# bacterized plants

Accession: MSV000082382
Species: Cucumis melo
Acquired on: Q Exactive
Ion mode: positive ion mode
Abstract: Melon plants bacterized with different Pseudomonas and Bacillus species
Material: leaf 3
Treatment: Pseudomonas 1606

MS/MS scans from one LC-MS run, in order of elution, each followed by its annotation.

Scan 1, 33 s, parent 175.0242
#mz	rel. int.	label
83.013	2
87.008	8	C3H3O3+ (C3H4O3 lost)
88.022	19
101.024	3
111.008	47	C5H3O3+ (CH2O2 + H2O lost)
115.003	8	C4H3O4+ (C2H4O2 lost)
129.018	75	C5H5O4+ (CH2O2 lost)
129.074	7
130.032	16
139.003	100
151.938	3
157.013	29	C6H5O5+ (H2O lost)
157.076	19
Call: Composition C6H7O6+; not identified further. May be an in-source fragment. (p = 1.00)

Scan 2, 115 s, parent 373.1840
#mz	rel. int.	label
105.069	1
301.126	52	C12H22NaO7+ (C4H8O lost)
309.088	2
373.185	100	C16H30NaO8+ (precursor)
Call: Composition C16H30NaO8+; not identified further. (p = 0.95)

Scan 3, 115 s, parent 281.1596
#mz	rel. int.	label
85.029	36	C4H5O2+
97.029	8	C5H5O2+
97.910	2
101.096	4
102.899	2
108.045	5
109.028	3
119.107	100	C6H15O2+
124.087	14
127.039	4	C6H7O3+
158.007	6
206.038	19
231.017	3
245.728	2
Call: C12H25O7+; most likely C12H24O7 as [M+H]+. No structure assigned. (p = 0.98)

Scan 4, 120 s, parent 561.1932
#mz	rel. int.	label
83.904	2
142.127	2
175.036	3
202.059	3	C10H11NaO3+•
283.115	4	C12H20NaO6+
351.106	13	C15H20NaO8+
365.121	3	C16H22NaO8+
399.142	18	C20H24NaO7+
561.195	100	C26H34NaO12+ (precursor)
Call: C26H34NaO12+; most likely C26H34O12 as [M+Na]+. No structure assigned. (p = 0.95).
Chance of each structure for C26H34O12 [M+Na]+: 0.45 Citrusin A, COc1cc(C=CCO)ccc1OC(CO)C(O)c1ccc(OC2OC(CO)C(O)C(O)C2O)c(OC)c1; 0.04 COc1cc(C(O)C(COC2OC(CO)C(O)C(O)C2O)Oc2ccc(C=CCO)cc2OC)ccc1O; 0.03 COc1ccc(C=CCO)cc1OC(CO)C(O)c1ccc(OC2OC(CO)C(O)C(O)C2O)c(OC)c1; 0.48 something else

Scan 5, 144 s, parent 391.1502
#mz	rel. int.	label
149.023	26	C8H5O3+
225.102	3
229.098	2
229.142	3
245.129	11	C14H17N2O2+
253.098	4
257.128	2
267.113	20	C16H15N2O2+
284.115	3
285.124	8	C16H17N2O3+
295.109	20	C17H15N2O3+ (C2H8O4 lost)
297.123	2
301.117	7	C16H17N2O4+ (C3H6O3 lost)
313.118	100	C17H17N2O4+ (C2H6O3 lost)
331.130	13	C17H19N2O5+ (C2H4O2 lost)
341.113	23	C18H17N2O5+ (CH6O2 lost)
359.124	52	C18H19N2O6+ (CH4O lost)
373.139	55	C19H21N2O6+ (H2O lost)
391.146	5	C19H23N2O7+ (precursor)
Call: C19H23N2O7+; most likely C19H22N2O7 as [M+H]+. No structure assigned. (p = 0.86).
Chance of each structure for C19H22N2O7 [M+H]+: 0.16 Cc1c(C=O)[nH]c(Cc2[nH]c(C(=O)O)c(C)c2CCC(=O)O)c1CCC(=O)O; 0.84 something else

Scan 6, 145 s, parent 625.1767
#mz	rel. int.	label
85.029	4
91.912	4
123.887	2
169.063	2
181.006	2
271.100	2
284.694	3
301.071	5	C16H13O6+
313.071	88	C17H13O6+
325.073	4
334.854	2
339.087	12	C19H15O6+
343.082	100	C18H15O7+
353.102	4
367.082	58	C20H15O7+
379.081	5
391.080	11
397.092	20	C21H17O8+
400.040	3
409.092	14
427.101	20
445.114	24	C22H21O10+
446.312	2
463.124	19	C22H23O11+
523.473	3
Call: Composition C28H33O16+; not identified further. (p = 1.00)

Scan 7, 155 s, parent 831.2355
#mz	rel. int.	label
81.033	2
119.049	9	C8H7O+
147.044	8	C9H7O2+
147.952	2
175.039	37	C10H7O3+
207.065	100	C11H11O4+
211.968	2
301.069	3
313.071	23	C17H13O6+
343.082	43	C18H15O7+
351.107	9	C17H19O8+
353.101	3
367.082	17	C20H15O7+
369.120	3
379.079	3
397.090	9
409.093	4
427.104	4
445.113	11	C22H21O10+
463.123	11	C22H23O11+
463.996	2
481.890	2
Call: C39H43O20+; most likely C39H42O20 as [M+H]+. No structure assigned. (p = 1.00).
Chance of each structure for C39H42O20 [M+H]+: 0.22 7-O-(6-sinapoylglucosyl)isoscoparin, COc1cc(-c2cc(=O)c3c(O)c(C4OC(CO)C(O)C(O)C4O)c(OC4OC(COC(=O)C=Cc5cc(OC)c(O)c(OC)c5)C(O)C(O)C4O)cc3o2)ccc1O; 0.12 COc1cc(-c2cc(=O)c3c(O)c(C4OC(CO)C(O)C(O)C4OC4OC(COC(=O)C=Cc5cc(OC)c(O)c(OC)c5)C(O)C(O)C4O)c(O)cc3o2)ccc1O (in silico); 0.66 something else

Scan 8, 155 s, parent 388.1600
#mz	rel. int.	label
85.029	9	C4H5O2+
87.008	3
97.029	3
105.018	17	C3H5O4+
105.070	100	C8H9+
127.039	14	C6H7O3+
145.049	7	C6H9O4+
231.052	4
251.986	2
315.212	3
Call: C17H26NO9+; most likely C17H22O9 as [M+NH4]+. No structure assigned. (p = 0.99).
Chance of each structure for C17H22O9 [M+NH4]+: 0.19 CC(OC1OC(COC(=O)CC(=O)O)C(O)C(O)C1O)c1ccccc1 (in silico); 0.03 O=C(O)CC(=O)OCC1OC(OCCc2ccccc2)C(O)C(O)C1O (in silico); 0.78 something else

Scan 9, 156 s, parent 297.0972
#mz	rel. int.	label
105.070	2
107.049	100	C7H7O+
133.065	95	C9H9O+
147.081	9	C10H11O+
175.076	17	C11H11O2+
193.086	6	C11H13O3+
232.929	4
250.938	2
Call: Composition C14H17O7+; not identified further. (p = 0.95)

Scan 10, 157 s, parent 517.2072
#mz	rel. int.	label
91.912	5
109.065	11	C7H9O+
145.028	4
163.039	100	C9H7O3+
193.123	49	C12H17O2+
207.066	6	C11H11O4+
292.161	3
369.027	3
385.928	3
Call: Composition C27H33O10+; not identified further. (p = 0.99)

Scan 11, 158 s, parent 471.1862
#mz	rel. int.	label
81.034	2
85.029	10	C4H5O2+
87.008	3
87.044	9	C4H7O2+
97.028	13	C5H5O2+
99.044	2
105.018	3
109.028	6	C6H5O2+
109.065	11	C7H9O+
121.065	14	C8H9O+
127.039	12	C6H7O3+
137.096	60	C9H13O+
145.049	3
149.060	7	C9H9O2+
149.096	3
159.029	2
159.117	3
163.111	3
177.127	5	C12H17O+
205.123	3
223.133	100	C13H19O3+
Call: Best ion formula, uncertain: C22H31O11+. (p = 0.78)

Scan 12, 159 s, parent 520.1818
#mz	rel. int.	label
91.913	3
109.029	2
117.034	2
121.028	48	C7H5O2+
145.029	20	C9H5O2+
163.039	17	C9H7O3+
165.055	11	C9H9O3+
177.055	100	C10H9O3+
182.081	33	C9H12NO3+
219.174	2
321.097	2
339.106	3
Call: Composition C25H30NO11+; not identified further. (p = 0.99)

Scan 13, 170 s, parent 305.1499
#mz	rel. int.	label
110.849	2
111.147	2
138.091	5	C8H12NO+
200.106	5	C13H14NO+
209.133	4
242.118	7	C15H16NO2+ (CH5NO2 lost)
243.151	3
245.129	71	C14H17N2O2+ (C2H4O2 lost)
259.143	4
287.138	100	C16H19N2O3+ (H2O lost)
305.149	19	C16H21N2O4+ (precursor)
Call: C16H21N2O4+; most likely C16H20N2O4 as [M+H]+. No structure assigned. (p = 0.97).
Chance of each structure for C16H20N2O4 [M+H]+: 0.15 CCC1=C(C=C2NC(=O)C(CCC(=O)O)=C2C)NC(=O)C1C; 0.14 CCC1C(=O)NC(C=C2NC(=O)C(CCC(=O)O)=C2C)=C1C; 0.71 something else

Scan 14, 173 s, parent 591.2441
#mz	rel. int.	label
91.054	3
119.049	8	C8H7O+
147.044	10	C9H7O2+
175.039	38	C10H7O3+
207.065	100	C11H11O4+
223.133	4
351.108	4	C17H19O8+
369.117	3
Call: Composition C30H39O12+; not identified further. (p = 1.00)

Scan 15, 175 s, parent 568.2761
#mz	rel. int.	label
81.070	2
91.914	2
95.086	5	C7H11+
105.070	8	C8H9+
107.085	2
109.101	8	C8H13+
119.086	30	C9H11+
121.101	3
125.096	2
131.086	7	C10H11+
133.101	41	C10H13+
135.080	2
135.116	2
145.101	6	C11H13+
147.117	8	C11H15+
149.133	2
153.091	2
163.039	60	C9H7O3+
164.043	6
173.133	32	C13H17+
175.148	100	C13H19+
181.050	3
191.143	40	C13H19O+
209.154	6	C13H21O2+
307.081	2
325.092	2
Call: C28H42NO11+; most likely C28H38O11 as [M+NH4]+. No structure assigned. (p = 0.98).
Chance of each structure for C28H38O11 [M+NH4]+: 0.17 CC(C=CC1(O)C(C)CC(=O)CC1(C)C)OC1OC(COC(=O)C=Cc2ccc(O)c(O)c2)C(O)C(O)C1O; 0.83 something else

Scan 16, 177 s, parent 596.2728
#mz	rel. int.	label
117.034	3
121.065	3
145.028	22	C9H5O2+
163.039	25	C9H7O3+
177.055	100	C10H9O3+
205.124	4
223.133	2
321.095	5
339.109	5	C16H19O8+
Call: C29H42NO12+; most likely C29H38O12 as [M+NH4]+. No structure assigned. (p = 0.99)

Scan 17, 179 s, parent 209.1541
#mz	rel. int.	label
81.070	5	C6H9+
83.049	46	C5H7O+
83.086	30	C6H11+
84.960	28
85.963	3
93.070	3
95.049	11	C6H7O+
95.086	4	C7H11+
97.065	4	C6H9O+
97.101	12	C7H13+
102.971	3
105.070	3
107.086	21	C8H11+
109.065	4
109.101	32	C8H13+
110.901	2
111.080	11	C7H11O+ (C6H10O lost)
121.101	11	C9H13+ (C4H8O2 lost)
123.117	15	C9H15+ (C4H6O2 lost)
125.096	14	C8H13O+ (C5H8O lost)
125.986	4
133.101	5	C10H13+ (C3H8O2 lost)
143.997	3
145.001	3
149.096	3
149.133	12	C11H17+ (C2H4O2 lost)
150.065	2
151.112	67	C10H15O+ (C3H6O lost)
153.091	5	C9H13O2+ (C4H8 lost)
167.143	100	C11H19O+ (C2H2O lost)
173.133	4
191.143	5	C13H19O+ (H2O lost)
209.153	44	C13H21O2+ (precursor)
Call: Composition C13H21O2+; not identified further. (p = 1.00)

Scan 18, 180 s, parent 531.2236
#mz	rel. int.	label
105.070	2
133.065	42	C9H9O+
133.101	2
135.044	3
145.028	4
147.117	4
163.039	100	C9H7O3+
181.049	3
189.127	20	C13H17O+
191.143	23	C13H19O+
207.138	10	C13H19O2+
Call: Composition C28H35O10+; not identified further. (p = 0.95)
